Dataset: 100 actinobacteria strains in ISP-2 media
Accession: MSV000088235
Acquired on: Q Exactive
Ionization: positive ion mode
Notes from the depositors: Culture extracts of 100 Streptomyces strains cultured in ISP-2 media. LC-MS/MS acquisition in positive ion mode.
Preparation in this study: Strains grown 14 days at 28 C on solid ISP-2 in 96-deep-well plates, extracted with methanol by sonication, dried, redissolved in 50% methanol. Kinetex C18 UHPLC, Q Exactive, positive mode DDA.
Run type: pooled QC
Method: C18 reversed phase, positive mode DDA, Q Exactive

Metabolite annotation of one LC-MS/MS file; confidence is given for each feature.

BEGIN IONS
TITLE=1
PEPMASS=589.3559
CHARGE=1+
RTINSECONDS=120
185.1286 27 C9H17N2O2+
187.1079 41 C8H15N2O3+
201.1234 23 C9H17N2O3+
219.1341 18 C9H19N2O4+
267.1343 21 C13H19N2O4+
371.2292 33 C17H31N4O5+
385.2448 25 C18H33N4O5+
405.2346 55 C17H33N4O7+
489.3405 15 C22H45N6O6+
589.3559 100 C26H49N6O9+ precursor
END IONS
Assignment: C26H49N6O9+; most likely C26H48N6O9 as [M+H]+. No structure assigned.

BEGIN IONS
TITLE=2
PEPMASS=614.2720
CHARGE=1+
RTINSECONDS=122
315.0638 4 C15H12ClN4O2+
397.1303 2
414.1562 14 C25H25ClF2O+•
468.1670 2 C28H27ClF2O2+•
493.2773 5
494.2808 3 C29H37FN3O3+
496.1617 12
596.2615 3 C32H37ClF2N5O2+ loss of H2O
597.2454 6 C32H36ClF2N4O3+ loss of NH3
614.2728 100 C32H39ClF2N5O3+ precursor
END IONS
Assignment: Best formula C32H38ClF2N5O3 as [M+H]+; not identified further.

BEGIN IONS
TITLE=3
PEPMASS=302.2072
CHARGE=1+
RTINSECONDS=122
132.1020 20 C6H14NO2+
143.1180 100 C7H15N2O+
157.1337 16 C8H17N2O+
171.1129 77 C8H15N2O2+
185.1285 9 C9H17N2O2+
189.1235 5 C8H17N2O3+
203.1392 49 C9H19N2O3+ loss of C5H9NO
END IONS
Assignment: C14H28N3O4+; most likely C14H27N3O4 as [M+H]+. No structure assigned. Class: Polypeptides.
Candidates for C14H27N3O4 [M+H]+, with the chance of each: Val-Ala-Ile, CCC(C)C(NC(=O)C(C)NC(=O)C(N)C(C)C)C(=O)O: 12%; Val-Ala-Leu, CC(C)CC(NC(=O)C(C)NC(=O)C(N)C(C)C)C(=O)O: 9%; none of these: 79%

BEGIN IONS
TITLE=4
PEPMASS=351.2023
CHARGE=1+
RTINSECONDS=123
157.1013 4 C12H13+
174.1277 14 C12H16N+
192.1382 16 C12H18NO+
200.1069 7 C13H14NO+
217.1336 9 C13H17N2O+
251.1866 56 C13H23N4O+
252.1903 4
292.1543 4 C16H22NO4+ loss of CH5N3
317.1496 7
351.2027 100 C17H27N4O4+ precursor
END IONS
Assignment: C17H27N4O4+; most likely C17H26N4O4 as [M+H]+. No structure assigned.
Candidates for C17H26N4O4 [M+H]+, with the chance of each: NC(N)=NCCCC(O)C(Cc1ccccc1)NC(=O)CCC(=O)O (in silico): 21%; none of these: 79%

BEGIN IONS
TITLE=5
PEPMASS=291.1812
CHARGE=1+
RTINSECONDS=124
172.1120 5 C12H14N+
173.0961 9 C12H13O+
214.1228 4 C14H16NO+ loss of CH7N3O
231.1493 12 C14H19N2O+ loss of CH4N2O
232.1333 15 C14H18NO2+ loss of CH5N3
232.1445 7 C13H18N3O+ loss of C2H5NO
256.1444 8 C15H18N3O+ loss of H2O + NH3
257.1284 7
274.1550 14 C15H20N3O2+ loss of NH3
291.1815 100 C15H23N4O2+ precursor
END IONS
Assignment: C15H23N4O2+; most likely C15H22N4O2 as [M+H]+. No structure assigned.

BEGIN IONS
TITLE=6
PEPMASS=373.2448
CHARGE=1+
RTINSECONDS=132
129.1023 25 C6H13N2O+
132.1019 35 C6H14NO2+
143.1180 88 C7H15N2O+
157.1337 22 C8H17N2O+
171.1129 93 C8H15N2O2+
185.1285 16 C9H17N2O2+
189.1235 15 C8H17N2O3+
199.1804 11 C11H23N2O+
203.1391 100 C9H19N2O3+
242.1499 20 C11H20N3O3+
END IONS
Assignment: C17H33N4O5+; most likely C17H32N4O5 as [M+H]+. No structure assigned.

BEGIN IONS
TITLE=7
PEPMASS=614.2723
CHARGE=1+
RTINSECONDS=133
229.1548 5 C11H21N2O3+
315.0640 3
414.1562 11
454.1515 2 C23H22F2N5OS+
493.2775 3 C29H35F2N4O+
494.2816 2
496.1616 11 C25H24F2N5O2S+
596.2617 3 C30H36F2N7O2S+ loss of H2O
597.2452 5 C30H35F2N6O3S+ loss of NH3
614.2726 100 C30H38F2N7O3S+ precursor
END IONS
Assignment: Best formula C30H37F2N7O3S as [M+H]+; not identified further.

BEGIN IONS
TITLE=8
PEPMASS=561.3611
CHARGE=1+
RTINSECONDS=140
165.1023 5 C9H13N2O+
183.1128 6 C9H15N2O2+
201.1233 72 C9H17N2O3+
243.1340 100 C11H19N2O4+
244.1375 6
319.2340 54 C14H31N4O4+
361.2446 9 C16H33N4O5+
401.2396 12 C18H33N4O6+
443.2501 12 C20H35N4O7+
561.3610 73 C25H49N6O8+ precursor
END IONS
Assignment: [M+H]+ of deferoxamine (C25H48N6O8); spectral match. CC(=O)N(O)CCCCCNC(=O)CCC(=O)N(O)CCCCCNC(=O)CCC(=O)N(O)CCCCCN Regioisomers cannot be ruled out by MS2.
